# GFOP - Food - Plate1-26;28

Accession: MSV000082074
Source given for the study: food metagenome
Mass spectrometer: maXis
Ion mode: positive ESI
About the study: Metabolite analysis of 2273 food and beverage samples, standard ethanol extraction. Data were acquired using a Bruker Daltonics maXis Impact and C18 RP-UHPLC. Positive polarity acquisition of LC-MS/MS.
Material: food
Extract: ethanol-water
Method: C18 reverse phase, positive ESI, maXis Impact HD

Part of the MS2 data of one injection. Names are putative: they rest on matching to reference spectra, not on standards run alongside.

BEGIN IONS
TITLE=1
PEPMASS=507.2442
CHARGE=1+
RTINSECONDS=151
344.1807 100 C15H26N3O6+
169.1337 97 C9H17N2O+
136.0754 81 C8H10NO+
197.1279 64 C10H17N2O2+
261.1242 49
233.1277 48 C13H17N2O2+
247.1288 47 C10H19N2O5+
507.2445 44 C24H35N4O8+ (precursor)
70.0657 21 C4H8N+
314.1718 18
345.1859 17
217.1179 13 C9H17N2O4+
148.0591 13
360.1898 11 C16H28N2O7+•
END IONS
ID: C24H35N4O8+; most likely C24H34N4O8 as [M+H]+. No structure assigned. Class: Polypeptides. Confidence 0.96.
Possible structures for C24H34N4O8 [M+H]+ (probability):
- CC(C)C(NC(=O)C1CCCN1C(=O)C(N)Cc1ccc(O)cc1)C(=O)NC(CCC(=O)O)C(=O)O (in silico) (0.16)
- other (0.84)

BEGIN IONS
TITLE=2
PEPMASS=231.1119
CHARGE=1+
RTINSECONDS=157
158.0967 100 C11H12N+ (C2H3NO2 lost)
143.0725 38 C10H9N+•
168.0802 25 C12H10N+ (CH5NO2 lost)
130.0660 18
144.0791 12
154.0647 11 C11H8N+ (C2H7NO2 lost)
157.0870 11
156.0803 8 C11H10N+ (C2H5NO2 lost)
146.0594 8 C9H8NO+ (C4H7NO lost)
159.0991 6
214.0864 6 C13H12NO2+ (NH3 lost)
118.0654 5 C8H8N+
181.0961 5
169.0880 4
END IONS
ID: Tetrahydroharman-3-carboxylic acid, C13H14N2O2, [M+H]+, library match (level 2). SMILES CC1NC(C(=O)O)Cc2c1[nH]c1ccccc21 Stereochemistry is not determined. (Alkaloids and derivatives / Harmala alkaloids)

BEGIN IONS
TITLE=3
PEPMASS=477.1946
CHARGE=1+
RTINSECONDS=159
477.1951 100 C20H30N4NaO8+ (precursor)
378.1280 59
215.1385 30 C10H19N2O3+
237.1201 29 C10H18N2NaO3+
379.1296 15
263.0648 14
281.0767 10 C12H13N2O6+
235.0685 8 C9H12N2NaO4+
412.1047 8
238.1223 5
465.1615 5
138.0529 5 C5H9NNaO2+
216.1423 4
394.0958 4
END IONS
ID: C20H30N4NaO8+; most likely C20H30N4O8 as [M+Na]+. No structure assigned. Class: Polypeptides. Confidence 0.96.
Possible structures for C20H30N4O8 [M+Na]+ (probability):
- CC(C)C(NC(=O)C1CCCN1C(=O)C(CCC(=O)O)NC(=O)C1CCC(=O)N1)C(=O)O (in silico) (0.23)
- other (0.77)

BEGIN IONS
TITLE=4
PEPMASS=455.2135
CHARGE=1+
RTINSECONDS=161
215.1389 100 C10H19N2O3+
216.1420 12
70.0653 12 C4H8N+
167.0815 9 C8H11N2O2+
195.0761 8 C9H11N2O3+
169.1334 7 C9H17N2O+
213.0870 6 C9H13N2O4+
84.0446 5 C4H6NO+
241.0809 4
102.0548 3
292.1299 3
181.0975 2
129.0661 2
209.0920 2
END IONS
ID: The ion is C20H31N4O8+. Class: Polypeptides. Confidence 0.99.

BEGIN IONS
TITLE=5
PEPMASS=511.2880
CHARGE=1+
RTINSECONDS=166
244.1288 100 C10H18N3O4+
155.0815 35 C7H11N2O2+
147.0764 28 C5H11N2O3+
127.0873 18 C6H11N2O+
245.1319 14
227.1018 7 C10H15N2O4+
156.0860 4
130.0499 4 C5H8NO3+
250.1569 4
314.1709 3
70.0660 3
217.1179 3
240.1715 3
268.1666 2
END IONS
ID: C23H39N6O7+; most likely C23H38N6O7 as [M+H]+. No structure assigned. Class: Polypeptides. Confidence 0.91.
Possible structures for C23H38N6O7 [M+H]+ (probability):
- CC(C)CC(NC(=O)C1CCCN1C(=O)CN)C(=O)N1CCCC1C(=O)NC(CCC(N)=O)C(=O)O (in silico) (0.15)
- other (0.85)

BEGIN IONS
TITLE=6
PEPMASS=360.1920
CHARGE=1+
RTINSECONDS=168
110.0709 100 C5H8N3+
229.1546 66 C11H21N2O3+
213.1234 56 C10H17N2O3+
129.1017 55 C6H13N2O+
120.0803 41 C8H10N+
166.0616 35 C7H8N3O2+
251.1500 28
70.0657 25 C4H8N+
84.0809 24 C5H10N+
234.1241 21 C12H16N3O2+
209.0923 19 C10H13N2O3+
223.1552 17
224.1742 17
116.0700 15 C5H10NO2+
END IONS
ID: The ion is C19H26N3O4+. Another ion of the same compound would help confirm this. Confidence 0.94.

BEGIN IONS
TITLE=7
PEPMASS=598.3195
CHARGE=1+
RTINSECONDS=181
230.1133 100 C9H16N3O4+
183.1492 51 C10H19N2O+
341.2184 42 C16H29N4O4+
256.1290 39 C11H18N3O4+
369.2130 15 C17H29N4O5+
598.3188 13 C26H44N7O9+ (precursor)
231.1161 12
342.2211 9
70.0658 8 C4H8N+
213.0870 8 C9H13N2O4+
240.1703 7 C12H22N3O2+
184.1521 6
257.1318 6
159.0765 5 C6H11N2O3+
END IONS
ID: C26H44N7O9+; most likely C26H43N7O9 as [M+H]+. No structure assigned. Class: Polypeptides. Confidence 0.97.
Possible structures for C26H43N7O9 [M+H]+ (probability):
- CCC(C)C(NC(=O)C1CCCN1C(=O)CNC(=O)C(N)C(C)O)C(=O)N1CCCC1C(=O)NC(CC(N)=O)C(=O)O (in silico) (0.15)
- other (0.85)

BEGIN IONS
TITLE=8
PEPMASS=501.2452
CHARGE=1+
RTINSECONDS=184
244.1287 100 C10H18N3O4+
147.0760 38 C5H11N2O3+
245.1312 14
187.0861 13 C11H11N2O+
230.1284 9 C13H16N3O+
227.1023 9 C10H15N2O4+
130.0493 7 C5H8NO3+
159.0915 6 C10H11N2+
132.0807 6 C9H10N+
258.1243 4
99.0553 4 C4H7N2O+
70.0655 4 C4H8N+
231.1322 2
148.0777 2
END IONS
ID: The ion is C24H33N6O6+. Class: Polypeptides. Confidence 0.97.

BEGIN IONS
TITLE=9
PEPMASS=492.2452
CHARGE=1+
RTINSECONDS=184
217.1335 100 C13H17N2O+
364.1863 36 C18H26N3O5+
155.0807 33 C7H11N2O2+
226.1181 29 C10H16N3O3+
245.1279 27 C14H17N2O2+
120.0804 23 C8H10N+
267.1334 20 C13H19N2O4+
345.1920 19 C18H25N4O3+
127.0861 19 C6H11N2O+
218.1368 15
346.1773 14
249.1225 13 C13H17N2O3+
70.0662 12
274.1547 10 C15H20N3O2+
END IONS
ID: C23H34N5O7+; most likely C23H33N5O7 as [M+H]+. No structure assigned. Class: Polypeptides. Confidence 1.00.
Possible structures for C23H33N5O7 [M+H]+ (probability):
- CC(N)C(=O)NCC(=O)N1CCCC1C(=O)NC(Cc1ccccc1)C(=O)NC(C(=O)O)C(C)O (in silico) (0.19)
- other (0.81)

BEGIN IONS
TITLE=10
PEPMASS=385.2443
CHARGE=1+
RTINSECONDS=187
155.0811 100 C7H11N2O2+
127.0862 99 C6H11N2O+
183.1485 13 C10H19N2O+
70.0656 10 C4H8N+
156.0844 7
240.1701 7 C12H22N3O2+
128.0885 7
268.1640 6
86.0966 4 C5H12N+
211.1435 4 C11H19N2O2+
231.1689 3
328.2207 3
184.1539 1
110.0708 1
END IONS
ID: C18H33N4O5+; most likely C18H32N4O5 as [M+H]+. No structure assigned. Class: Polypeptides. Confidence 0.97.
Possible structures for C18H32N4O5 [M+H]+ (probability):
- CCC(C)C(NC(=O)C1CCCN1C(=O)CN)C(=O)NC(C(=O)O)C(C)C (in silico) (0.13)
- CC(C)CC(NC(=O)C1CCCN1C(=O)CN)C(=O)NC(C(=O)O)C(C)C (in silico) (0.03)
- other (0.84)

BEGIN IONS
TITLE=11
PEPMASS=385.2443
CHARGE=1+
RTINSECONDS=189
127.0861 100 C6H11N2O+
155.0813 94 C7H11N2O2+
70.0657 11 C4H8N+
183.1490 11 C10H19N2O+
156.0839 8
128.0884 7
240.1702 6 C12H22N3O2+
268.1641 4 C13H22N3O3+
86.0968 4
211.1440 3
116.0704 2
231.1703 2
328.2234 2
184.1509 1
END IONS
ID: C18H33N4O5+; most likely C18H32N4O5 as [M+H]+. No structure assigned. Class: Polypeptides. Confidence 0.97.
Possible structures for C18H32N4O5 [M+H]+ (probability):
- CCC(C)C(NC(=O)C1CCCN1C(=O)CN)C(=O)NC(C(=O)O)C(C)C (in silico) (0.13)
- CC(C)CC(NC(=O)C1CCCN1C(=O)CN)C(=O)NC(C(=O)O)C(C)C (in silico) (0.03)
- other (0.84)

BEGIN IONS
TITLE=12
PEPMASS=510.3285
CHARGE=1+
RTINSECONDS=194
213.1231 100 C10H17N2O3+
199.1438 25 C10H19N2O2+
171.1490 21 C9H19N2O+
214.1263 13
116.0702 8 C5H10NO2+
197.1281 5 C10H17N2O2+
312.1918 3
200.1472 3
169.1330 3
70.0656 3
172.1520 2
298.2121 2
72.0810 2
215.1287 1
END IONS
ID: C25H44N5O6+; most likely C25H43N5O6 as [M+H]+. No structure assigned. Class: Polypeptides. Confidence 0.96.
Possible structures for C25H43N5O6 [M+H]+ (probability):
- CC(C)C(N)C(=O)NC(C(=O)NC(C(=O)N1CCCC1C(=O)N1CCCC1C(=O)O)C(C)C)C(C)C (0.49)
- CC(C)C(N)C(=O)NC(C(=O)N1CCCC1C(=O)NC(C(=O)N1CCCC1C(=O)O)C(C)C)C(C)C (0.03)
- other (0.48)

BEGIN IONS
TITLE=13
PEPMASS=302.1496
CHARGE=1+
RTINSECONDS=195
159.0914 100 C10H11N2+
132.0805 37 C9H10N+
170.0600 16 C11H8NO+
130.0648 13
144.0804 9 C10H10N+
160.0943 9
142.0648 8
114.0548 7
116.0703 7
285.1236 4 C16H17N2O3+ (NH3 lost)
125.0707 4
133.0836 3
117.0566 2
172.0757 2
END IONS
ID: Formula C16H19N3O3, ion [M+H]+. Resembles trp-pro (NC(Cc1c[nH]c2ccccc12)C(=O)N1CCCC1C(=O)O) but not peak for peak; possibly an isomer. Compound class: Organic acids and derivatives > Carboxylic acids and derivatives.

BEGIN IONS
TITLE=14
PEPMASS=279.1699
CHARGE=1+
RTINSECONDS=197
86.0961 100 C5H12N+
120.0809 77 C8H10N+
110.0720 16
166.0870 13 C9H12NO2+
129.1014 11 C6H13N2O+
84.0804 8 C5H10N+
131.0482 5
251.1503 5
69.0697 5 C5H9+
87.0996 4
END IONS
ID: [M+H]+ of H-Leu-Phe-OH (C15H22N2O3); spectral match. CC(C)CC(N)C(=O)NC(Cc1ccccc1)C(=O)O Regioisomers cannot be ruled out by MS2. (Organic acids and derivatives > Carboxylic acids and derivatives)

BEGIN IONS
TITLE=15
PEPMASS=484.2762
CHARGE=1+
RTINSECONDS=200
183.1490 100 C10H19N2O+
256.1287 46 C11H18N3O4+
341.2180 37 C16H29N4O4+
155.0811 18 C7H11N2O2+
70.0655 16 C4H8N+
159.0760 15 C6H11N2O3+
240.1702 14 C12H22N3O2+
184.1518 13
211.1438 11 C11H19N2O2+
369.2126 10 C17H29N4O5+
342.2208 8
257.1315 7
127.0863 7 C6H11N2O+
116.0701 5 C5H10NO2+
END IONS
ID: C22H38N5O7+; most likely C22H37N5O7 as [M+H]+. No structure assigned. Class: Polypeptides. Confidence 1.00.

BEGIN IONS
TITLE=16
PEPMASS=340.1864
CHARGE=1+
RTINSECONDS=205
181.0971 100 C9H13N2O2+
209.0905 26
70.0653 21 C4H8N+
84.0439 16 C4H6NO+
229.1549 11 C11H21N2O3+
86.0954 10 C5H12N+
132.1022 9 C6H14NO2+
182.0994 6
116.0686 5
129.1016 4 C6H13N2O+
110.0696 4
136.0735 2
199.1753 2
230.1596 2
END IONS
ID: C16H26N3O5+; most likely C16H25N3O5 as [M+H]+. No structure assigned. Class: Polypeptides. Confidence 0.96.
Possible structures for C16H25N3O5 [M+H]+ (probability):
- CCC(C)C(NC(=O)C1CCCN1C(=O)C1CCC(=O)N1)C(=O)O (in silico) (0.06)
- CC(C)CC(NC(=O)C1CCCN1C(=O)C1CCC(=O)N1)C(=O)O (in silico) (0.04)
- other (0.90)

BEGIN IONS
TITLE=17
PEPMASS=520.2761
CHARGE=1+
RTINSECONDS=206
242.1490 100 C11H20N3O3+
131.1173 70 C6H15N2O+
279.1329 61 C14H19N2O4+
136.0750 61 C8H10NO+
116.0705 49 C5H10NO2+
86.0962 30 C5H12N+
225.1225 29 C11H17N2O3+
208.0952 19 C9H12N4O2+•
264.1314 16
243.1525 15
214.1527 14
405.2120 11 C20H29N4O5+
247.1089 11
280.1354 10
END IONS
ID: C25H38N5O7+; most likely C25H37N5O7 as [M+H]+. No structure assigned. Confidence 1.00.
Possible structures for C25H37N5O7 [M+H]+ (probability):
- CC(C)CC(N)C(=O)NC(CCC(N)=O)C(=O)NC(Cc1ccc(O)cc1)C(=O)N1CCCC1C(=O)O (in silico) (0.20)
- CCC(C)C(N)C(=O)NC(CCC(N)=O)C(=O)NC(Cc1ccc(O)cc1)C(=O)N1CCCC1C(=O)O (in silico) (0.04)
- other (0.76)

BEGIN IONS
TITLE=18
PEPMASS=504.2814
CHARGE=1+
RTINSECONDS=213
120.0805 100 C8H10N+
233.1643 85 C14H21N2O+
226.1186 75 C10H16N3O3+
227.1027 71 C10H15N2O4+
101.0710 33 C4H9N2O+
261.1595 33 C15H21N2O2+
116.0702 20 C5H10NO2+
86.0966 19 C5H12N+
389.2179 18 C20H29N4O4+
84.0443 16 C4H6NO+
234.1679 16
242.1497 13 C11H20N3O3+
228.1065 9
121.0837 9
END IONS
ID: C25H38N5O6+; most likely C25H37N5O6 as [M+H]+. No structure assigned. Class: Carboxylic acids and derivatives. Confidence 0.97.
Possible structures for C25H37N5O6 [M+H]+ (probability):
- CC(C)CC(NC(=O)C(N)Cc1ccccc1)C(=O)NC(CCC(N)=O)C(=O)N1CCCC1C(=O)O (in silico) (0.19)
- other (0.81)

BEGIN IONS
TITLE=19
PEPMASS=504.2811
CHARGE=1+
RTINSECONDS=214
120.0802 100 C8H10N+
233.1645 79 C14H21N2O+
226.1183 71 C10H16N3O3+
227.1028 61 C10H15N2O4+
101.0708 33 C4H9N2O+
261.1587 27 C15H21N2O2+
116.0703 21 C5H10NO2+
86.0964 17 C5H12N+
389.2171 16 C20H29N4O4+
84.0444 15 C4H6NO+
234.1679 14
242.1492 12 C11H20N3O3+
121.0838 10
228.1059 8
END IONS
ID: C25H38N5O6+; most likely C25H37N5O6 as [M+H]+. No structure assigned. Class: Carboxylic acids and derivatives. Confidence 0.97.
Possible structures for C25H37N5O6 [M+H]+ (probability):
- CC(C)CC(NC(=O)C(N)Cc1ccccc1)C(=O)NC(CCC(N)=O)C(=O)N1CCCC1C(=O)O (in silico) (0.19)
- other (0.81)

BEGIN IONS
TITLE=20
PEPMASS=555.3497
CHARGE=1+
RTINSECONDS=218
213.1594 100 C11H21N2O2+
185.1646 93 C10H21N2O+
279.1337 91 C14H19N2O4+
211.1068 57 C10H15N2O3+
228.1347 37 C10H18N3O3+
230.1120 31 C7H14N6O3+•
213.0860 25 C9H13N2O4+
116.0703 25 C5H10NO2+
196.0610 24
86.0958 23 C5H12N+
183.1134 20 C9H15N2O2+
280.1366 18
326.2450 17
136.0767 16
END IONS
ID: C26H47N6O7+; most likely C26H46N6O7 as [M+H]+. No structure assigned. Class: Polypeptides. Confidence 0.95.

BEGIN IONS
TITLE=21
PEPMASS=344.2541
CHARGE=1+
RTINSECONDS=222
86.0965 100 C5H12N+
183.1121 51 C9H15N2O2+
185.1644 44 C10H21N2O+
72.0809 26 C4H10N+
132.1013 24 C6H14NO2+
84.0447 15 C4H6NO+
231.1718 13 C14H21N3+•
136.0753 7 C8H10NO+
110.0715 7 C5H8N3+
138.0903 6 C8H12NO+
155.1182 6 C8H15N2O+
87.0989 5
213.1584 5
129.1042 5
END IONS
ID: C17H34N3O4+; most likely C17H33N3O4 as [M+H]+. No structure assigned. Class: Polypeptides. Confidence 0.97.

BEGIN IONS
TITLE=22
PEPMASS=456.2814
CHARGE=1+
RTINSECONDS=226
200.1392 100 C9H18N3O2+
228.1341 27 C10H18N3O3+
155.1176 15 C8H15N2O+
201.1423 12
183.1126 12 C9H15N2O2+
116.0701 11 C5H10NO2+
229.1529 9
141.1017 9 C7H13N2O+
86.0964 9 C5H12N+
341.2179 5 C16H29N4O4+
215.1395 3
282.1810 3
263.1391 2
209.1644 2
END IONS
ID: C21H38N5O6+; most likely C21H37N5O6 as [M+H]+. No structure assigned. Confidence 0.99.
Possible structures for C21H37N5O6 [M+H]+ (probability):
- CC(C)CC(NC(=O)C(N)CC(N)=O)C(=O)NC(CC(C)C)C(=O)N1CCCC1C(=O)O (in silico) (0.05)
- CCC(C)C(NC(=O)C(N)CC(N)=O)C(=O)NC(CC(C)C)C(=O)N1CCCC1C(=O)O (in silico) (0.04)
- CCC(C)C(NC(=O)C(CC(C)C)NC(=O)C(N)CC(N)=O)C(=O)N1CCCC1C(=O)O (in silico) (0.03)
- other (0.88)

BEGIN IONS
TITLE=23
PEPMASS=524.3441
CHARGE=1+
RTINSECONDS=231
326.2071 100 C16H28N3O4+
229.1544 88 C11H21N2O3+
327.2106 18
230.1568 13
213.1230 11 C10H17N2O3+
169.1337 9 C9H17N2O+
263.1384 8 C14H19N2O3+
70.0656 7 C4H8N+
171.1486 7 C9H19N2O+
197.1279 6 C10H17N2O2+
199.1437 6 C10H19N2O2+
226.1544 4 C11H20N3O2+
129.1024 4 C6H13N2O+
120.0815 4 C8H10N+
END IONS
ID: C26H46N5O6+; most likely C26H45N5O6 as [M+H]+. No structure assigned. Class: Polypeptides. Confidence 0.92.
Possible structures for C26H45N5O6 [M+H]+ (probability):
- CC(C)CC(NC(=O)C1CCCN1C(=O)C1CCCN1C(=O)C(NC(=O)C(N)C(C)C)C(C)C)C(=O)O (in silico) (0.13)
- CCC(C)C(NC(=O)C1CCCN1C(=O)C1CCCN1C(=O)C(NC(=O)C(N)C(C)C)C(C)C)C(=O)O (in silico) (0.05)
- other (0.82)

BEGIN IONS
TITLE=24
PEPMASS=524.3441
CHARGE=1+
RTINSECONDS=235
169.1332 100 C9H17N2O+
197.1277 77 C10H17N2O2+
213.1597 25 C11H21N2O2+
185.1650 25 C10H21N2O+
229.1547 25 C11H21N2O3+
326.2076 24 C16H28N3O4+
312.1915 21 C15H26N3O4+
310.2109 21 C16H28N3O3+
116.0699 15 C5H10NO2+
213.1237 13 C10H17N2O3+
170.1372 12
198.1307 9
70.0656 9 C4H8N+
215.1393 8 C10H19N2O3+
END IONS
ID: C26H46N5O6+; most likely C26H45N5O6 as [M+H]+. No structure assigned. Class: Polypeptides. Confidence 0.98.
Possible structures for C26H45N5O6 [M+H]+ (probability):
- CC(C)CC(NC(=O)C(N)C(C)C)C(=O)N1CCCC1C(=O)NC(C(=O)N1CCCC1C(=O)O)C(C)C (0.45)
- CCC(C)C(NC(=O)C(N)C(C)C)C(=O)N1CCCC1C(=O)NC(C(=O)N1CCCC1C(=O)O)C(C)C (in silico) (0.05)
- other (0.50)

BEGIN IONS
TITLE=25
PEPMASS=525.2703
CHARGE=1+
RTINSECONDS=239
263.1385 100 C14H19N2O3+
136.0753 40 C8H10NO+
264.1412 17
235.1432 15 C13H19N2O2+
70.0655 8 C4H8N+
137.0789 3
169.1325 3
166.0864 3
426.2041 3
197.1271 3
233.1271 3
236.1484 2
265.1431 2
217.1311 2
END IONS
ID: The ion is C28H37N4O6+. Class: Carboxylic acids and derivatives. Confidence 1.00.

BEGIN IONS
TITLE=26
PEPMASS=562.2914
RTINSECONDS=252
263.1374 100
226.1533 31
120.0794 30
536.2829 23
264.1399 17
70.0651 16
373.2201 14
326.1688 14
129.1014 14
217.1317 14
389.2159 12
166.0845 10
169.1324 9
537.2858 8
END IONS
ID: Unknown.

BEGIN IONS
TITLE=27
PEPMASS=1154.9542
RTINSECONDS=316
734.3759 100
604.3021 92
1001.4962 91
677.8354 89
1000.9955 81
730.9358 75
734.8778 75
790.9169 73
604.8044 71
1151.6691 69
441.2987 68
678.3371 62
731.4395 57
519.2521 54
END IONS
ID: Not annotated.

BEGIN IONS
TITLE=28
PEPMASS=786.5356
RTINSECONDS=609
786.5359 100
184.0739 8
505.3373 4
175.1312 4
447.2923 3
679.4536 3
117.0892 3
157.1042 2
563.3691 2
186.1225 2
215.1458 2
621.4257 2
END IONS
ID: No confident match or formula.

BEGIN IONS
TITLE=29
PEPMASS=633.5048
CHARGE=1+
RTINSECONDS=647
633.5036 100 C37H70NaO6+ (precursor)
523.4724 12 C33H63O4+
355.2845 10 C21H39O4+
383.3163 7 C23H43O4+
377.2638 6
378.2711 4
211.2062 3 C14H27O+
524.4788 3
384.3208 3
405.2952 3
545.4645 3
356.2854 3
85.1003 2 C6H13+
546.4640 2 C35H62O4+•
END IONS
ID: C37H70NaO6+; most likely C37H70O6 as [M+Na]+. No structure assigned. Class: Glycerolipids. Confidence 0.97.
